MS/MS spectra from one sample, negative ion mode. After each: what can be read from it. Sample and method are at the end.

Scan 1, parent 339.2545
59.014 5 C2H3O2-
149.098 8 C10H13O-
163.113 11 C11H15O-
177.129 5 C12H17O-
183.012 34
277.217 17 C18H29O2- loss of C2H6O2
278.221 10
279.225 20
295.265 100 C19H35O2- loss of CO2
339.253 47 precursor
ID: The ion is C20H35O4-. Energy setting: 27.5.

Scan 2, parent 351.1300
59.014 15 C2H3O2-
71.014 12 C3H3O2-
75.009 14 C2H3O3-
85.029 14 C4H5O2-
87.009 5 C3H3O3-
89.024 4 C3H5O3-
95.014 4 C5H3O2-
99.009 8 C4H3O3-
101.061 100 C5H9O2-
113.024 14 C5H5O3-
249.061 11 C9H13O8-
351.130 53 precursor
ID: C14H23O10-; most likely C14H24O10 as [M-H]-. No structure assigned. Energy setting: 27.5.

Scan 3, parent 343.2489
59.014 15 C2H3O2-
99.081 3 C6H11O-
121.102 3 C9H13-
125.097 2 C8H13O-
139.113 2 C9H15O-
171.103 41 C9H15O3-
193.123 11
201.026 6
211.134 2 C12H19O3-
225.149 13 C13H21O3-
226.027 3
243.160 3 C13H23O4-
313.036 7
328.059 2
343.249 100 precursor
ID: C19H35O5-; most likely C19H36O5 as [M-H]-. No structure assigned. Likely class: Fatty Acyls. Energy setting: 27.5.
Candidates for C19H36O5 [M-H]-, with the chance of each: 9,13-dihydroxy-12-methoxyoctadec-10-enoic acid, CCCCCC(O)C(C=CC(O)CCCCCCCC(=O)O)OC: 30% | 9,13-dihydroxy-10-methoxyoctadec-11-enoic acid, CCCCCC(O)C=CC(OC)C(O)CCCCCCCC(=O)O: 5% | 12,13-dihydroxy-11-methoxy-9-octadecenoic acid, CCCCCC(O)C(O)C(C=CCCCCCCCC(=O)O)OC: 4% | none of these: 61%

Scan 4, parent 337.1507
59.014 100 C2H3O2-
71.014 39 C3H3O2-
85.030 10 C4H5O2-
89.024 35 C3H5O3-
101.024 21 C4H5O3-
113.025 15 C5H5O3-
119.035 16 C4H7O4-
337.151 76 precursor
ID: C14H25O9-; most likely C14H26O9 as [M-H]-. No structure assigned. Energy setting: 27.5.

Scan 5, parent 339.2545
163.113 53 C11H15O-
183.012 25
295.264 100 C19H35O2- loss of CO2
296.268 5
339.254 53 precursor
ID: The ion is C20H35O4-. Energy setting: 27.5.

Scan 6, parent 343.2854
59.014 5 C2H3O2-
72.993 47 C2HO3-
75.009 18 C2H3O3-
267.268 2 C18H35O- loss of C2H4O3
283.265 24 C18H35O2- loss of C2H4O2
343.285 100 precursor
ID: The ion is C20H39O4-. Likely class: Fatty Acyls. Energy setting: 27.5.

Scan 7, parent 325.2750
57.035 28 C3H5O-
134.047 7
183.012 33
265.254 69 C18H33O- loss of C2H4O2
325.275 100 precursor
ID: The ion is C20H37O3-. Energy setting: 27.5.

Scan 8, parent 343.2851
72.993 48 C2HO3-
75.009 29 C2H3O3-
343.286 100 precursor
ID: C20H39O4-; most likely C20H40O4 as [M-H]-. No structure assigned. Energy setting: 27.5.
Candidates for C20H40O4 [M-H]-, with the chance of each: 2,3-dihydroxyicosanoic acid, CCCCCCCCCCCCCCCCCC(O)C(O)C(=O)O: 46% | 2,3-dihydroxy-3,7,11,15-tetramethylhexadecanoic acid, CC(C)CCCC(C)CCCC(C)CCCC(C)(O)C(O)C(=O)O: 15% | none of these: 39%

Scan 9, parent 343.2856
59.014 4 C2H3O2-
72.993 32 C2HO3-
75.009 12 C2H3O3-
174.011 3
228.750 3
267.269 5 C18H35O- loss of C2H4O3
283.265 57 C18H35O2- loss of C2H4O2
336.912 3
343.285 100 precursor
ID: The ion is C20H39O4-. Likely class: Fatty Acyls. Energy setting: 27.5.

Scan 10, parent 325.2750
59.014 100 C2H3O2-
183.012 8
325.275 51 precursor
ID: The ion is C20H37O3-. Energy setting: 27.5.

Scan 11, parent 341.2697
57.035 24 C3H5O-
59.014 8 C2H3O2-
71.014 2 C3H3O2-
89.024 2 C3H5O3-
125.097 2 C8H13O-
127.113 2 C8H15O-
139.113 6 C9H15O-
141.128 17 C9H17O-
157.123 4 C9H17O2-
169.123 12 C10H17O2-
185.155 52 C11H21O2-
197.155 5 C12H21O2-
213.186 5 C13H25O2-
225.187 5
279.232 2 C18H31O2- loss of C2H6O2
281.248 8 C18H33O2- loss of C2H4O2
295.264 5 C19H35O2- loss of CH2O2
297.280 11 C19H37O2- loss of CO2
341.270 100 precursor
ID: The ion is C20H37O4-. Energy setting: 27.5.

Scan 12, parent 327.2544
281.249 100 C18H33O2- loss of CH2O2
ID: The ion is C19H35O4-. Energy setting: 27.5.

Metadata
Source given for the study: Triticum aestivum
Mass spectrometer: Q Exactive
Project: Reference metabolome of Triticum aestivum, several tissues, redundant spectra removed
